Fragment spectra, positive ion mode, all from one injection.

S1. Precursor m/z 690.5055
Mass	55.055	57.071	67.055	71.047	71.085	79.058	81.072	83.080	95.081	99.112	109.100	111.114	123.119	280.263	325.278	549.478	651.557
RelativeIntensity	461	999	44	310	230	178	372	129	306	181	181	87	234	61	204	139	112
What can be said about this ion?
Composition C37H73NO8P+; not identified further. Likely class: Glycerophospholipids. Eluted at 2050 s.
Fragment ions: 55.055: C4H7+ | 57.071: C4H9+ | 67.055: C5H7+ | 71.085: C5H11+ | 81.072: C6H9+ | 109.100: C8H13+ | 280.263: C18H34NO+

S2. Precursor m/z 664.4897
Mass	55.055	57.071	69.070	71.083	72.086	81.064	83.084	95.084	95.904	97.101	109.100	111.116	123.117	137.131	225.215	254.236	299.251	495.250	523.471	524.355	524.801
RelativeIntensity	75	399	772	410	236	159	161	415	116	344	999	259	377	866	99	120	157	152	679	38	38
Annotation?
phosphatidylethanolamine; PE 30:0; C35H70NO8P; [M+H]+. Only the total of carbons and double bonds is known. Eluted at 1712 s.
Fragment ions: 55.055: C4H7+ | 57.071: C4H9+ | 69.070: C5H9+ | 83.084: C6H11+ | 95.084: C7H11+ | 97.101: C7H13+ | 109.100: C8H13+ | 111.116: C8H15+ | 123.117: C9H15+ | 137.131: C10H17+ | 523.471: C33H63O4+

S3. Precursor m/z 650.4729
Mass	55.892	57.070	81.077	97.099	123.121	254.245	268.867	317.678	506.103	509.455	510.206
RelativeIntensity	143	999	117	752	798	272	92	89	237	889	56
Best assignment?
Level 3: PE 29:0 | C34H68NO8P | [M+H]+. Sum composition; the individual chains are not resolved. Eluted at 2038 s.
Fragment ions: 57.070: C4H9+ | 254.245: C16H32NO+ | 509.455: C32H61O4+

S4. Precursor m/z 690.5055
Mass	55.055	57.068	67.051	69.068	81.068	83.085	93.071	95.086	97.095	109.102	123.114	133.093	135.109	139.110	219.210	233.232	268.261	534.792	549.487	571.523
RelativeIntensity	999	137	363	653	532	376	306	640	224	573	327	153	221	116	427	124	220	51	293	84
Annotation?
C37H73NO8P+; most likely C37H72NO8P as [M+H]+. No structure assigned. Likely class: Glycerophospholipids. Eluted at 2037 s.
Fragment ions: 55.055: C4H7+ | 57.068: C4H9+ | 69.068: C5H9+ | 81.068: C6H9+ | 83.085: C6H11+ | 93.071: C7H9+ | 95.086: C7H11+ | 109.102: C8H13+ | 139.110: C9H15O+ | 219.210: C16H27+ | 268.261: C17H34NO+ | 549.487: C35H65O4+

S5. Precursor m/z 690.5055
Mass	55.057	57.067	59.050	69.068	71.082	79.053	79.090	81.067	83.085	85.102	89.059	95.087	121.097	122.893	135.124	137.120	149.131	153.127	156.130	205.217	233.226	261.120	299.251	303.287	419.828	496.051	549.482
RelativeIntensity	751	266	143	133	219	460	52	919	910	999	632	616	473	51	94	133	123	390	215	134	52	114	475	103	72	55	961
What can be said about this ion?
Lipid: PE 32:1 (C37H72NO8P, [M+H]+). Only the total of carbons and double bonds is known. Eluted at 1657 s.
Fragment ions: 59.050: C3H7O+ | 69.068: C5H9+ | 79.053: C6H7+ | 83.085: C6H11+ | 85.102: C6H13+ | 95.087: C7H11+ | 149.131: C11H17+ | 153.127: C10H17O+ | 233.226: C17H29+ | 303.287: C18H39O3+

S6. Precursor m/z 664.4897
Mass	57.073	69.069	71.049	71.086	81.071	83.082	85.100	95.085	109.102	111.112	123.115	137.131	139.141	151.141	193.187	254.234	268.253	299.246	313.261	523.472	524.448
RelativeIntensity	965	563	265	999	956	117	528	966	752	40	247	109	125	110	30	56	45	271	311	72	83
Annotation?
[M+H]+ of PE 30:0, C35H70NO8P. Eluted at 1726 s.
Fragment ions: 69.069: C5H9+ | 71.049: C4H7O+ | 71.086: C5H11+ | 81.071: C6H9+ | 85.100: C6H13+ | 95.085: C7H11+ | 109.102: C8H13+ | 123.115: C9H15+ | 137.131: C10H17+ | 523.472: C33H63O4+ | 524.448: C28H63NO5P+

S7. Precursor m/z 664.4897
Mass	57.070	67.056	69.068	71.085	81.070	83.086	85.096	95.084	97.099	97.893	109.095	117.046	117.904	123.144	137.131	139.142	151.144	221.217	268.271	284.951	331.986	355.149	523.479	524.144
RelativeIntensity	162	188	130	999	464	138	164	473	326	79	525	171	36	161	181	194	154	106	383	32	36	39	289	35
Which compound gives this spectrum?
Composition C35H71NO8P+; not identified further. Eluted at 2045 s.
Fragment ions: 57.070: C4H9+ | 69.068: C5H9+ | 71.085: C5H11+ | 81.070: C6H9+ | 83.086: C6H11+ | 95.084: C7H11+ | 137.131: C10H17+

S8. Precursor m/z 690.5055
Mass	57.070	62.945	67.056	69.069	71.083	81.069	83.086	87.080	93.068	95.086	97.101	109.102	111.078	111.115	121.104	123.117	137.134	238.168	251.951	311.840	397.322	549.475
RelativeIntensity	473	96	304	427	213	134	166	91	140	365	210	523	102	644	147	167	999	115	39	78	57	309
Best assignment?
Composition C37H73NO8P+; not identified further. Likely class: Glycerophospholipids. Eluted at 1682 s.
Fragment ions: 57.070: C4H9+ | 69.069: C5H9+ | 81.069: C6H9+ | 83.086: C6H11+ | 87.080: C5H11O+ | 93.068: C7H9+ | 95.086: C7H11+ | 97.101: C7H13+ | 109.102: C8H13+ | 111.115: C8H15+ | 123.117: C9H15+ | 137.134: C10H17+

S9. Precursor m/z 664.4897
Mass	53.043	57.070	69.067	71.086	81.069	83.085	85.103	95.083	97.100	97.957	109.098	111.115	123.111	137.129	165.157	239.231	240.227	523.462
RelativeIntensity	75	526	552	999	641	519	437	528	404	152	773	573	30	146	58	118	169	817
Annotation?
Composition C35H71NO8P+; not identified further. Likely class: Glycerophospholipids. Eluted at 1699 s.
Fragment ions: 57.070: C4H9+ | 71.086: C5H11+ | 81.069: C6H9+ | 83.085: C6H11+ | 85.103: C6H13+ | 97.100: C7H13+ | 111.115: C8H15+

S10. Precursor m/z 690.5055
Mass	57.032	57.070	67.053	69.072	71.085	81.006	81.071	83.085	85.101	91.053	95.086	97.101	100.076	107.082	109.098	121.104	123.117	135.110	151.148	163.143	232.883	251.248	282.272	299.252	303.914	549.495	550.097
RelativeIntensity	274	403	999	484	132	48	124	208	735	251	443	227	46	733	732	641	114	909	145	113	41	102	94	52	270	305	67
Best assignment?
Composition C37H73NO8P+; not identified further. Likely class: Glycerophospholipids. Eluted at 1760 s.
Fragment ions: 57.032: C3H5O+ | 57.070: C4H9+ | 67.053: C5H7+ | 71.085: C5H11+ | 81.071: C6H9+ | 83.085: C6H11+ | 85.101: C6H13+ | 91.053: C7H7+ | 95.086: C7H11+ | 97.101: C7H13+ | 100.076: C5H10NO+ | 123.117: C9H15+ | 151.148: C11H19+ | 549.495: C32H70O4P+

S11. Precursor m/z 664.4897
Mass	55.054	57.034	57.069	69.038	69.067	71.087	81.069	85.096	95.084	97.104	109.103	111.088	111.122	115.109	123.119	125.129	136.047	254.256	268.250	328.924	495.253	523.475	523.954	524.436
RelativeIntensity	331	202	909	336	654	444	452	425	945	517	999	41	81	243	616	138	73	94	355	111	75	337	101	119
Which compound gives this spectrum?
Lipid: PE 30:0 (C35H70NO8P, [M+H]+). Sum composition; the individual chains are not resolved. Eluted at 1673 s.
Fragment ions: 55.054: C4H7+ | 57.034: C3H5O+ | 57.069: C4H9+ | 71.087: C5H11+ | 81.069: C6H9+ | 95.084: C7H11+ | 109.103: C8H13+ | 523.475: C33H63O4+

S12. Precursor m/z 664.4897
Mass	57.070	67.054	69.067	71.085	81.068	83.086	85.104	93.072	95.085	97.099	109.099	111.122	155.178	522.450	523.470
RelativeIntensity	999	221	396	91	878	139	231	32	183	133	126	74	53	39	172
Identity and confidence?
Composition C35H71NO8P+; not identified further. Likely class: Glycerophospholipids. Eluted at 1749 s.
Fragment ions: 57.070: C4H9+ | 67.054: C5H7+ | 71.085: C5H11+ | 81.068: C6H9+ | 83.086: C6H11+ | 95.085: C7H11+ | 97.099: C7H13+ | 109.099: C8H13+ | 155.178: C11H23+ | 523.470: C33H63O4+

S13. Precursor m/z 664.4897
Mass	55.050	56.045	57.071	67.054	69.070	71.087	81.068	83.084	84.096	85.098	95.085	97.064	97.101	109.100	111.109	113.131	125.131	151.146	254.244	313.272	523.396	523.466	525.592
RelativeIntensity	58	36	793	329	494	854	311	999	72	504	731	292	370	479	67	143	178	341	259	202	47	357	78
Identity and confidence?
Lipid: PE 30:0 (C35H70NO8P, [M+H]+). Only the total of carbons and double bonds is known. Eluted at 1739 s.
Fragment ions: 57.071: C4H9+ | 67.054: C5H7+ | 69.070: C5H9+ | 71.087: C5H11+ | 81.068: C6H9+ | 83.084: C6H11+ | 95.085: C7H11+ | 97.064: C6H9O+ | 97.101: C7H13+ | 109.100: C8H13+ | 113.131: C8H17+ | 125.131: C9H17+ | 313.272: C19H37O3+

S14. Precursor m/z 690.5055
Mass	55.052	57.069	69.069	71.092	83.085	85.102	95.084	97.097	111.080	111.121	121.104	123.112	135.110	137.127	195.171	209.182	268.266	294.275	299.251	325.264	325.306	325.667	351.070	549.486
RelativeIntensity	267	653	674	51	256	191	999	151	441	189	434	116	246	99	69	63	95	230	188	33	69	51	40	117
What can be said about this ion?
Composition C37H73NO8P+; not identified further. Likely class: Glycerophospholipids. Eluted at 1697 s.
Fragment ions: 55.052: C4H7+ | 57.069: C4H9+ | 69.069: C5H9+ | 83.085: C6H11+ | 85.102: C6H13+ | 95.084: C7H11+ | 111.080: C7H11O+ | 268.266: C17H34NO+ | 325.306: C21H41O2+ | 549.486: C35H65O4+

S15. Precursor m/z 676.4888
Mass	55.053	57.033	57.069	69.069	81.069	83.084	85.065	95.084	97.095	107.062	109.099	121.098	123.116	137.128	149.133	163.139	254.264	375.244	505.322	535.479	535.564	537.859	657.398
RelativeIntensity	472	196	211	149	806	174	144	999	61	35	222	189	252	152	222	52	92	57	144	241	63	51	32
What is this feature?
Composition C36H71NO8P+; not identified further. Likely class: Glycerophospholipids. Eluted at 1656 s.
Fragment ions: 55.053: C4H7+ | 57.033: C3H5O+ | 57.069: C4H9+ | 69.069: C5H9+ | 81.069: C6H9+ | 83.084: C6H11+ | 85.065: C5H9O+ | 95.084: C7H11+ | 123.116: C9H15+ | 149.133: C11H17+ | 505.322: C26H50O7P+ | 535.479: C31H68O4P+

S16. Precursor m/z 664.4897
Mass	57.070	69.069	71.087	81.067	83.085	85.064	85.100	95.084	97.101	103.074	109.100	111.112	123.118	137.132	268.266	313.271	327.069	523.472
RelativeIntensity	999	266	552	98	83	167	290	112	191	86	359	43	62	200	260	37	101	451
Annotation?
Level 3: PE 30:0 | C35H70NO8P | [M+H]+. Sum composition; the individual chains are not resolved. Eluted at 1751 s.
Fragment ions: 57.070: C4H9+ | 69.069: C5H9+ | 71.087: C5H11+ | 83.085: C6H11+ | 85.064: C5H9O+ | 85.100: C6H13+ | 95.084: C7H11+ | 97.101: C7H13+ | 103.074: C5H11O2+ | 109.100: C8H13+ | 123.118: C9H15+ | 137.132: C10H17+ | 268.266: C17H34NO+ | 523.472: C33H63O4+

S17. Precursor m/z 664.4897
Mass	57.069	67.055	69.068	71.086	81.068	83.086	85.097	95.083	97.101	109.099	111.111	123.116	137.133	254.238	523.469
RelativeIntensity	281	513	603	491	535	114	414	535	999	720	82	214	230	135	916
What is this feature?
[M+H]+ of PE 30:0, C35H70NO8P (rule-based lipid annotation). Only the total of carbons and double bonds is known. Eluted at 1762 s.
Fragment ions: 57.069: C4H9+ | 67.055: C5H7+ | 71.086: C5H11+ | 81.068: C6H9+ | 83.086: C6H11+ | 97.101: C7H13+ | 123.116: C9H15+ | 137.133: C10H17+ | 523.469: C33H63O4+

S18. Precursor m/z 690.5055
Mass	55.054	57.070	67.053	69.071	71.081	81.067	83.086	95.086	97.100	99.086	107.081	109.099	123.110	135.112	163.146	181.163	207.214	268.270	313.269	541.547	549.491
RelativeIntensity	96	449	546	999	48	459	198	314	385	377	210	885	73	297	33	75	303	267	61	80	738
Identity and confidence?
Lipid: PE 32:1 (C37H72NO8P, [M+H]+). Only the total of carbons and double bonds is known. Eluted at 1708 s.
Fragment ions: 55.054: C4H7+ | 57.070: C4H9+ | 67.053: C5H7+ | 69.071: C5H9+ | 83.086: C6H11+ | 95.086: C7H11+ | 97.100: C7H13+ | 549.491: C35H65O4+

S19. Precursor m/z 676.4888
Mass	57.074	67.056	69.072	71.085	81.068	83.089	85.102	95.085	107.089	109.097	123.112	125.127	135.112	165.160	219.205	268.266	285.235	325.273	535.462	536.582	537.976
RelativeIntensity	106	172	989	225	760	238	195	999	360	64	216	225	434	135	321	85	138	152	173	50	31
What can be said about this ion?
Composition C36H71NO8P+; not identified further. Likely class: Glycerophospholipids. Eluted at 1745 s.
Fragment ions: 67.056: C5H7+ | 69.072: C5H9+ | 71.085: C5H11+ | 81.068: C6H9+ | 85.102: C6H13+ | 95.085: C7H11+ | 268.266: C17H34NO+ | 325.273: C20H37O3+

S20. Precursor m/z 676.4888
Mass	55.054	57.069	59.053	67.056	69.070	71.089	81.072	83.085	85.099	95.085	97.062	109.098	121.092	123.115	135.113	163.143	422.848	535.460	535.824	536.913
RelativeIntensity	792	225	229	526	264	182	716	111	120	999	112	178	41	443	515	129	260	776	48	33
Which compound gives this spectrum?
Composition C36H71NO8P+; not identified further. Eluted at 1718 s.
Fragment ions: 55.054: C4H7+ | 57.069: C4H9+ | 67.056: C5H7+ | 69.070: C5H9+ | 83.085: C6H11+ | 95.085: C7H11+ | 123.115: C9H15+

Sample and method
Organism or sample type: Nocardia sp.
MS platform: 6530A Q-TOF LC/MS
Latitude and longitude as deposited: 26.59 N, 102.03 W
Strain: CC216A
Dataset: Mexican Actinobacterial Isolates
Keywords: Streptomyces, Nocardia, Natural products
MassIVE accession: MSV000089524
